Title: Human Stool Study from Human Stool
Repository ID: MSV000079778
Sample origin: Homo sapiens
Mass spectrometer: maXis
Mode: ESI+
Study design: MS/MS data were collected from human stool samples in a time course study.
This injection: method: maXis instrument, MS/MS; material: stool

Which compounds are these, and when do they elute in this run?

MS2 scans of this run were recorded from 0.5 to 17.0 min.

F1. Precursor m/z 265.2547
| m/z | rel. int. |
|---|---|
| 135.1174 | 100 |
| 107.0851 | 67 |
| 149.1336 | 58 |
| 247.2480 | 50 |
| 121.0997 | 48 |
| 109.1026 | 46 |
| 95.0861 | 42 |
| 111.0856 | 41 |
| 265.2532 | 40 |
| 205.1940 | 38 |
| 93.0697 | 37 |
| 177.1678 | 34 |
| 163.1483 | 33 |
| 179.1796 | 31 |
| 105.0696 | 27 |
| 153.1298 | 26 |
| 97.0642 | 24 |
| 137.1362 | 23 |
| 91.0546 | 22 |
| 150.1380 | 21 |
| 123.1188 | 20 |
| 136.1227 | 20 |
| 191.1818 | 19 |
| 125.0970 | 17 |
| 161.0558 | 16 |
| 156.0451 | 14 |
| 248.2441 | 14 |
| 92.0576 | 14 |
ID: Ion formula C18H33O+; adduct and structure open. (p = 1.00). tR 10.4 min.
Peak formulas, by exact mass: 91.0546 C7H7+; 93.0697 C7H9+; 95.0861 C7H11+; 97.0642 C6H9O+; 105.0696 C8H9+; 107.0851 C8H11+; 109.1026 C8H13+; 125.0970 C8H13O+; 135.1174 C10H15+; 149.1336 C11H17+; 163.1483 C12H19+; 179.1796 C13H23+ (C5H10O lost); 191.1818 C14H23+ (C4H10O lost); 265.2532 C18H33O+ (precursor)

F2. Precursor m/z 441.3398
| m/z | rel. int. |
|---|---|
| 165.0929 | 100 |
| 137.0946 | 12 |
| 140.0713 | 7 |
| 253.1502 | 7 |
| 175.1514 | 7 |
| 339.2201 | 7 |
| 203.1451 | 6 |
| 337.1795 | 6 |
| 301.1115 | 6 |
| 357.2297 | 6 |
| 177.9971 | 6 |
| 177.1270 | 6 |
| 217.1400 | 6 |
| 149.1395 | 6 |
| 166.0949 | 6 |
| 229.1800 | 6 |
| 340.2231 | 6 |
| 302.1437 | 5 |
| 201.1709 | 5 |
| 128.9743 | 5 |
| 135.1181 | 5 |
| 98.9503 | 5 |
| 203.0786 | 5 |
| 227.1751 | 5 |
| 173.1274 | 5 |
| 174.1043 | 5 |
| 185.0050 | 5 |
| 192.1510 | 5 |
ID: Ion formula C29H45O3+; adduct and structure open. Class: Prenol lipids. (p = 0.95). tR 10.3 min.
Peak formulas, by exact mass: 135.1181 C10H15+; 165.0929 C10H13O2+; 177.1270 C12H17O+; 203.1451 C14H19O+; 229.1800 C13H25O3+

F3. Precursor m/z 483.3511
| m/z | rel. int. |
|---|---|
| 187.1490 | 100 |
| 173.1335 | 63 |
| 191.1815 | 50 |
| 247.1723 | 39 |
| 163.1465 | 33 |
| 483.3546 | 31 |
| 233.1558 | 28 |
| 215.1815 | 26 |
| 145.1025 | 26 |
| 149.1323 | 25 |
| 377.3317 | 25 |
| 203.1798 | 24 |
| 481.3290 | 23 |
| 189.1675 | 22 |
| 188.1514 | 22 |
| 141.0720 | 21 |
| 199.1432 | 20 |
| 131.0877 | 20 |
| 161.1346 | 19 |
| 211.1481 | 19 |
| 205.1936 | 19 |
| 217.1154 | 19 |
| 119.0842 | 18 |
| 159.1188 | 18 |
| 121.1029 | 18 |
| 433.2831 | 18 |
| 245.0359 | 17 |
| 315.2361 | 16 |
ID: Ion formula C31H47O4+; adduct and structure open. (p = 0.96). tR 10.2 min.
Peak formulas, by exact mass: 121.1029 C9H13+; 145.1025 C11H13+; 149.1323 C11H17+; 159.1188 C12H15+; 173.1335 C13H17+; 187.1490 C14H19+; 191.1815 C14H23+; 203.1798 C15H23+; 211.1481 C16H19+; 215.1815 C16H23+; 233.1558 C15H21O2+; 247.1723 C16H23O2+; 483.3546 C31H47O4+ (precursor)

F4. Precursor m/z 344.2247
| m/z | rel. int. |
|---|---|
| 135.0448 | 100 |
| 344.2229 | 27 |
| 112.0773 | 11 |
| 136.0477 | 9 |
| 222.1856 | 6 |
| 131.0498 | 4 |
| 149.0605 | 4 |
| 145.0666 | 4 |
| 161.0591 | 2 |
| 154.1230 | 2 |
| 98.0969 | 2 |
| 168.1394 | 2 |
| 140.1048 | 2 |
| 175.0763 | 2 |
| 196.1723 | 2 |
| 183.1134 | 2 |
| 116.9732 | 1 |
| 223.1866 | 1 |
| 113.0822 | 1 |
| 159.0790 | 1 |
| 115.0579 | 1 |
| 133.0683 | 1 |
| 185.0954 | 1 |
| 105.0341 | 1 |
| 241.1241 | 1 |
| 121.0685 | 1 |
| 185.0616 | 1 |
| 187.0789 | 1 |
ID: Level 3: C21H29NO3 | [M+H]+ | Piperolein B or isomer | O=C(CCCCCCC=Cc1ccc2c(c1)OCO2)N1CCCCC1. tR 9.9 min.
Peak formulas, by exact mass: 98.0969 C6H12N+; 112.0773 C6H10NO+; 131.0498 C9H7O+; 135.0448 C8H7O2+; 145.0666 C10H9O+; 149.0605 C9H9O2+; 154.1230 C9H16NO+; 168.1394 C10H18NO+; 222.1856 C14H24NO+; 344.2229 C21H30NO3+ (precursor)

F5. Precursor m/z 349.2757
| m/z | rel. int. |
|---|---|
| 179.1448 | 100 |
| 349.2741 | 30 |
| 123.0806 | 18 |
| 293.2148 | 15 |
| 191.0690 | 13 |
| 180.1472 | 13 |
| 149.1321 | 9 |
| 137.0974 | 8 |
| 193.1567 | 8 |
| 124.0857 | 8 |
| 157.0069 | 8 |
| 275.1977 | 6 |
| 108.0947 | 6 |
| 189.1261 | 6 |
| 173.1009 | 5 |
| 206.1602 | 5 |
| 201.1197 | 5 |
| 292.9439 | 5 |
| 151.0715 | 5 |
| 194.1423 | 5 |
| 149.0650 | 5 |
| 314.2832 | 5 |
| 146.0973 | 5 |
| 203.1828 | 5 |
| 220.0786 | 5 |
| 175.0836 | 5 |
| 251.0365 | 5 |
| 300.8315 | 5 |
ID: Ion formula C22H37O3+; adduct and structure open. (p = 0.90). tR 12.0 min.
Peak formulas, by exact mass: 123.0806 C8H11O+; 137.0974 C9H13O+; 149.1321 C11H17+; 179.1448 C12H19O+; 293.2148 C18H29O3+ (C4H8 lost); 349.2741 C22H37O3+ (precursor)
Ranked candidates: CCCC=Cc1oc(CCCCCCCCCCC(=O)O)c(C)c1C as [M+H]+ 0.10; 12,15-Epoxy-13,14-dimethyleicosa-10,12,14-trienoic acid, CCCCCc1oc(C=CCCCCCCCCC(=O)O)c(C)c1C as [M+H]+ 0.09; Amphidinin A, C=C(C)CC=CC1OC(C)(CC(=C)C(C)CC(O)CC(O)CO)CC1C as [M+H-H2O]+ 0.04; something else 0.77

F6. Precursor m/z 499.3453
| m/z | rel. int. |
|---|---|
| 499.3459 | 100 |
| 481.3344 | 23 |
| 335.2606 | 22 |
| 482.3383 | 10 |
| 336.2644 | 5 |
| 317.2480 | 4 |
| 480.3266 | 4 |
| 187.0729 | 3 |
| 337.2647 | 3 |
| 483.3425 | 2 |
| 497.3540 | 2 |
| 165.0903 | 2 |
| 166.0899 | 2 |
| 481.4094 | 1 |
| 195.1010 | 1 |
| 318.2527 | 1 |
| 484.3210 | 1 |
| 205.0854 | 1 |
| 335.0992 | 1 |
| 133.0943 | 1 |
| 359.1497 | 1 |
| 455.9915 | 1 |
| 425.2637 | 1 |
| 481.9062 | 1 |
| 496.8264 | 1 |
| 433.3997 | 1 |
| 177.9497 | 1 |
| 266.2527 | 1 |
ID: C29H48NaO5+; most likely C29H48O5 as [M+Na]+. No structure assigned. Class: Prenol lipids. (p = 0.96). tR 10.4 min.
Peak formulas, by exact mass: 165.0903 C8H14NaO2+; 187.0729 C10H12NaO2+; 195.1010 C9H16NaO3+; 205.0854 C10H14NaO3+; 335.2606 C21H35O3+; 481.3344 C29H46NaO4+ (H2O lost); 499.3459 C29H48NaO5+ (precursor)
Ranked candidates for C29H48O5 [M+Na]+: Cc1c(C)c2c(c(C)c1O)CCC(C)(CCCC(C)CCCC(C)(O)CCCC(C)C(=O)O)O2 (in silico) 0.16; CC1=C(C)C(=O)C(CCC(C)(O)CCCC(C)CCCC(C)CCCC(C)C(=O)O)=C(C)C1=O 0.11; something else 0.73
